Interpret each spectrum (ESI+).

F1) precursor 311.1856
209.117 | 100 C12H17O3+; 237.112 | 84 C13H17O4+; 255.123 | 14 C13H19O5+; 57.070 | 11 C4H9+; 238.116 | 10; 210.120 | 10; 293.175 | 7 C17H25O4+; 311.185 | 6 C17H27O5+ (precursor); 121.101 | 6 C9H13+; 156.077 | 6; 90.977 | 6; 153.055 | 5 C8H9O3+; 107.967 | 4; 181.050 | 4 C9H9O4+
Assignment: Best ion formula, uncertain: C17H27O5+. Confidence 0.83. tR 4.4 min.

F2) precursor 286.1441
201.055 | 100 C12H9O3+; 286.144 | 77 C17H20NO3+ (precursor); 202.058 | 28; 135.044 | 19 C8H7O2+; 251.200 | 6; 69.070 | 6 C5H9+; 247.723 | 6; 80.948 | 6; 81.070 | 5 C6H9+; 171.044 | 5 C11H7O2+; 95.086 | 5 C7H11+; 206.211 | 5; 67.055 | 5 C5H7+; 129.051 | 5; 53.005 | 4; 104.957 | 4
Assignment: The ion is C17H20NO3+. Confidence 1.00. tR 4.4 min.

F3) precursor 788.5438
184.073 | 100 C5H15NO4P+; 95.086 | 22 C7H11+; 81.070 | 18 C6H9+; 67.055 | 16 C5H7+; 57.070 | 14 C4H9+; 603.535 | 12 C39H71O4+; 109.101 | 11 C8H13+; 71.086 | 10 C5H11+; 86.097 | 10 C5H12N+; 89.060 | 9; 121.065 | 8 C8H9O+; 185.077 | 7; 105.070 | 6 C8H9+; 83.086 | 6 C6H11+; 121.101 | 5 C9H13+; 251.838 | 5; 97.101 | 5 C7H13+; 633.215 | 5; 79.055 | 5 C6H7+; 708.800 | 5; 683.382 | 5; 87.045 | 5 C4H7O2+; 69.070 | 5 C5H9+; 85.101 | 5 C6H13+; 162.983 | 5; 464.249 | 4; 280.153 | 4; 158.814 | 4
Assignment: Likely formula C42H78NO10P ([M+H]+, ion C42H79NO10P+). Confidence 0.94. tR 4.6 min.

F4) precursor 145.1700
100.112 | 100 C6H14N+; 121.966 | 53; 123.964 | 16; 84.960 | 9; 103.956 | 9; 99.044 | 8; 72.081 | 8 C4H10N+; 58.066 | 8 C3H8N+; 100.076 | 7; 101.116 | 7; 62.930 | 6; 145.170 | 4 C8H21N2+ (precursor); 86.060 | 4
Assignment: Likely formula C8H20N2 ([M+H]+, ion C8H21N2+). Confidence 0.91. tR 4.7 min.
Ranked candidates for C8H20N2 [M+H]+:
  N,N'-diethylbutane-1,4-diamine, CCNCCCCNCC 0.32
  none of these 0.68

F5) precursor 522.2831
337.274 | 100 C21H37O3+; 338.277 | 26; 95.086 | 12 C7H11+; 81.070 | 11 C6H9+; 109.101 | 8 C8H13+; 67.055 | 8 C5H7+; 69.070 | 6 C5H9+; 123.117 | 6 C9H15+; 83.086 | 5 C6H11+; 93.070 | 4 C7H9+
Assignment: The ion is C24H45NO9P+. Likely class: Glycerophospholipids. Confidence 0.99. tR 4.7 min.

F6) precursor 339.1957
133.065 | 100 C9H9O+; 171.117 | 49 C13H15+; 145.101 | 19 C11H13+; 119.086 | 15 C9H11+; 90.977 | 15; 134.068 | 12; 156.094 | 10; 80.948 | 10; 82.945 | 8; 189.128 | 6 C13H17O+; 148.919 | 5; 67.037 | 5; 89.059 | 5; 229.976 | 5; 312.155 | 5; 143.086 | 5 C11H11+
Assignment: The ion is C22H27O3+. Confidence 1.00. tR 4.8 min.

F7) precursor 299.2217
95.086 | 100 C7H11+; 109.101 | 70 C8H13+; 83.086 | 33 C6H11+; 81.070 | 30 C6H9+; 89.060 | 20; 67.055 | 19 C5H7+; 97.101 | 16 C7H13+; 183.174 | 15 C12H23O+; 165.164 | 14 C12H21+; 133.086 | 14; 123.117 | 13 C9H15+; 57.070 | 12 C4H9+; 117.055 | 12 C5H9O3+; 282.279 | 11; 283.174 | 9; 299.222 | 8 C17H31O4+ (precursor); 249.162 | 7; 265.216 | 7; 82.953 | 7; 103.039 | 7 C4H7O3+; 175.953 | 6; 55.055 | 6 C4H7+; 115.075 | 6 C6H11O2+; 144.889 | 5; 50.956 | 5
Assignment: The ion is C17H31O4+. Confidence 0.99. tR 4.8 min.

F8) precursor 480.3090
339.290 | 100 C21H39O3+; 340.293 | 26; 83.086 | 18 C6H11+; 69.070 | 17 C5H9+; 95.086 | 16 C7H11+; 81.070 | 14 C6H9+; 97.101 | 12 C7H13+; 121.101 | 9 C9H13+; 57.034 | 9 C3H5O+; 67.055 | 8 C5H7+; 135.117 | 8 C10H15+; 55.055 | 8 C4H7+; 109.101 | 7 C8H13+; 149.133 | 6 C11H17+; 57.070 | 6 C4H9+; 93.070 | 5 C7H9+
Assignment: Fragments are those of a lysophosphatidylethanolamine. Mass fits LPE 18:1, C23H46NO7P, as [M+H]+. The chain is known only by its carbons and double bonds. tR 5.0 min.

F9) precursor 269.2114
71.086 | 100 C5H11+; 99.081 | 61 C6H11O+; 135.117 | 36 C10H15+; 98.984 | 32; 251.201 | 18 C16H27O2+; 119.086 | 18 C9H11+; 137.096 | 17 C9H13O+; 107.086 | 16 C8H11+; 209.118 | 15; 93.070 | 15 C7H9+; 153.127 | 13 C10H17O+; 57.070 | 13 C4H9+; 69.070 | 11 C5H9+; 95.086 | 11 C7H11+; 252.205 | 10; 81.070 | 9 C6H9+; 109.101 | 8 C8H13+; 72.089 | 7; 97.065 | 7 C6H9O+; 113.096 | 7 C7H13O+; 67.055 | 7 C5H7+; 182.947 | 6; 237.112 | 6; 117.091 | 6 C6H13O2+; 85.101 | 5 C6H13+; 135.891 | 5; 79.054 | 5 C6H7+; 157.034 | 5; 126.026 | 5; 139.134 | 5
Assignment: The ion is C16H29O3+. Confidence 0.97. tR 5.1 min.

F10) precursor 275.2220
57.070 | 100 C4H9+; 95.086 | 72 C7H11+; 257.211 | 61 C15H29O3+; 71.086 | 48 C5H11+; 109.101 | 43 C8H13+; 183.174 | 38 C12H23O+; 85.101 | 36 C6H13+; 81.070 | 27 C6H9+; 83.086 | 24 C6H11+; 67.055 | 22 C5H7+; 258.215 | 16; 221.118 | 14; 201.185 | 11 C12H25O2+; 88.076 | 11; 57.034 | 10 C3H5O+; 55.055 | 10 C4H7+; 123.117 | 9 C9H15+; 80.948 | 8; 264.197 | 8; 165.055 | 8; 76.973 | 8; 69.070 | 7 C5H9+; 174.083 | 7; 166.115 | 7; 118.895 | 7
Assignment: Lipid MG 12:0 (C15H30O4, [M+H]+); chains and positions are not fixed. Confidence 0.94. tR 5.1 min.

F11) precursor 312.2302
98.984 | 100 C2H4KO2+; 155.047 | 14 C6H12KO2+; 109.101 | 12 C8H13+; 279.232 | 10; 211.110 | 9 C10H20KO2+; 69.070 | 7 C5H9+; 149.133 | 6 C11H17+; 57.070 | 6 C4H9+; 83.086 | 5 C6H11+; 267.172 | 5 C14H28KO2+; 139.112 | 5 C9H15O+; 133.101 | 5; 107.086 | 5 C8H11+; 81.070 | 4 C6H9+
Assignment: The ion is C16H35KNO2+. This ion alone may not settle the call. Confidence 0.94. tR 5.1 min.

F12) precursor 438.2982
266.284 | 100 C18H36N+; 284.295 | 48 C18H38NO+; 267.288 | 21; 438.298 | 19 C21H45NO6P+ (precursor); 420.288 | 16 C21H43NO5P+; 84.081 | 11 C5H10N+; 155.010 | 10 C3H8O5P+; 285.298 | 10; 364.261 | 5 C18H39NO4P+; 421.291 | 4
Assignment: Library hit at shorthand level: LPE O-16:1 | C21H44NO6P | [M+H]+. The chain is known only by its carbons and double bonds. tR 5.1 min.

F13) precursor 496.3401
184.073 | 100 C5H15NO4P+; 104.107 | 74 C5H14NO+; 86.097 | 17 C5H12N+; 185.077 | 8; 125.000 | 7 C2H6O4P+; 496.341 | 6 C24H51NO7P+ (precursor); 402.687 | 5; 60.081 | 5 C3H10N+; 161.170 | 4
Assignment: [M+H]+ of LPC 16:0, C24H50NO7P (rule-based lipid annotation). tR 5.1 min.

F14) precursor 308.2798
89.060 | 100; 151.097 | 64 C6H15O4+; 71.086 | 27 C5H11+; 85.101 | 25 C6H13+; 133.086 | 25; 57.070 | 20 C4H9+; 291.253 | 19 C16H35O4+; 109.101 | 9 C8H13+; 152.100 | 7; 90.977 | 7; 193.123 | 6; 165.091 | 6
Assignment: Likely formula C16H34O4 ([M+NH4]+, ion C16H38NO4+). Confidence 0.97. tR 5.2 min.
Ranked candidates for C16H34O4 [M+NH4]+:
  2-[2-(2-decoxyethoxy)ethoxy]ethanol, CCCCCCCCCCOCCOCCOCCO 0.49
  2-[2-[2-(8-methylnonoxy)ethoxy]ethoxy]ethanol, CC(C)CCCCCCCOCCOCCOCCO 0.14
  2-[2-[2-(3-methylnonoxy)ethoxy]ethoxy]ethanol, CCCCCCC(C)CCOCCOCCOCCO 0.06
  2-[2-[2-(7-methylnonoxy)ethoxy]ethoxy]ethanol, CCC(C)CCCCCCOCCOCCOCCO 0.04
  none of these 0.27

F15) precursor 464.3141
292.300 | 100 C20H38N+; 310.311 | 65 C20H40NO+; 293.304 | 21; 446.303 | 19 C23H45NO5P+; 464.314 | 16 C23H47NO6P+ (precursor); 311.314 | 15; 81.070 | 13 C6H9+; 95.086 | 11 C7H11+; 84.081 | 11 C5H10N+; 98.984 | 10 H4O4P+; 155.010 | 9 C3H8O5P+; 67.055 | 8 C5H7+; 109.101 | 8 C8H13+; 142.027 | 6 C2H9NO4P+; 69.070 | 6 C5H9+; 83.086 | 5 C6H11+; 62.061 | 5 C2H8NO+; 390.276 | 5 C20H41NO4P+; 447.305 | 5; 173.021 | 5 C3H10O6P+; 364.321 | 4 C23H42NO2+; 97.101 | 4 C7H13+; 70.065 | 4 C4H8N+; 55.055 | 4 C4H7+
Assignment: Likely formula C23H46NO6P ([M+H]+, ion C23H47NO6P+). Confidence 0.97. tR 5.3 min.
Ranked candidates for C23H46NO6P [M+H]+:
  CCCCCC=CCC=CCCCCCCCCNCCOP(=O)(O)OCC(O)CO (in silico) 0.13
  none of these 0.87

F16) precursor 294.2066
221.117 | 100 C13H17O3+; 203.107 | 37; 161.096 | 31 C11H13O+; 57.070 | 25 C4H9+; 165.055 | 16 C9H9O3+; 222.121 | 14; 175.112 | 8 C12H15O+; 179.107 | 7 C11H15O2+; 204.110 | 6; 90.977 | 5; 162.099 | 4
Assignment: The ion is C17H28NO3+. Confidence 1.00. tR 5.3 min.

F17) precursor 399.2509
57.070 | 100 C4H9+ (*CCCC); 199.073 | 86 C6H16O5P+; 55.055 | 52 C4H7+; 83.086 | 36 C6H11+; 101.096 | 29 C6H13O+ (*CCOCCCC); 299.162 | 22 C12H28O6P+ (*OP(=O)(OCCOCCCC)OCCOCCCC); 98.984 | 21 H4O4P+; 143.011 | 21 C2H8O5P+; 59.050 | 11 C3H7O+; 125.000 | 7 C2H6O4P+; 119.086 | 6 C9H11+; 200.076 | 5; 84.089 | 4; 300.166 | 4; 58.074 | 4
Assignment: Tri(butoxyethyl)phosphate, CCCCOCCOP(=O)(OCCOCCCC)OCCOCCCC; C18H39O7P, [M+H]+. No standard was run. Confidence 0.96. tR 5.4 min.
Ranked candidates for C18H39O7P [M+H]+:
  Tri(butoxyethyl)phosphate, CCCCOCCOP(=O)(OCCOCCCC)OCCOCCCC 0.96
  none of these 0.04

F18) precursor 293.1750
293.175 | 100 C17H25O4+ (precursor); 237.112 | 45 C13H17O4+; 57.070 | 14 C4H9+; 209.117 | 12 C12H17O3+; 181.050 | 10 C9H9O4+; 191.107 | 8 C12H15O2+; 238.116 | 7; 219.102 | 6 C13H15O3+; 90.977 | 5; 251.128 | 5 C14H19O4+; 221.118 | 5 C13H17O3+; 149.133 | 5 C11H17+; 173.096 | 4 C12H13O+; 107.086 | 4 C8H11+; 163.112 | 4 C11H15O+; 149.096 | 4 C10H13O+; 153.055 | 3 C8H9O3+; 111.044 | 3 C6H7O2+; 177.091 | 3 C11H13O2+; 159.081 | 3 C11H11O+; 247.170 | 3 C16H23O2+; 137.096 | 3 C9H13O+; 101.023 | 3 C4H5O3+; 203.107 | 2 C13H15O2+; 145.101 | 2 C11H13+; 277.217 | 2; 133.101 | 2 C10H13+; 161.096 | 2 C11H13O+; 221.081 | 2 C12H13O4+; 109.101 | 2 C8H13+; 121.101 | 2 C9H13+; 158.964 | 2
Assignment: Likely formula C17H24O4 ([M+H]+, ion C17H25O4+). Confidence 0.98. tR 5.4 min.

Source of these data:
Sample origin: Homo sapiens
Acquired on: Q Exactive
Material: human milk
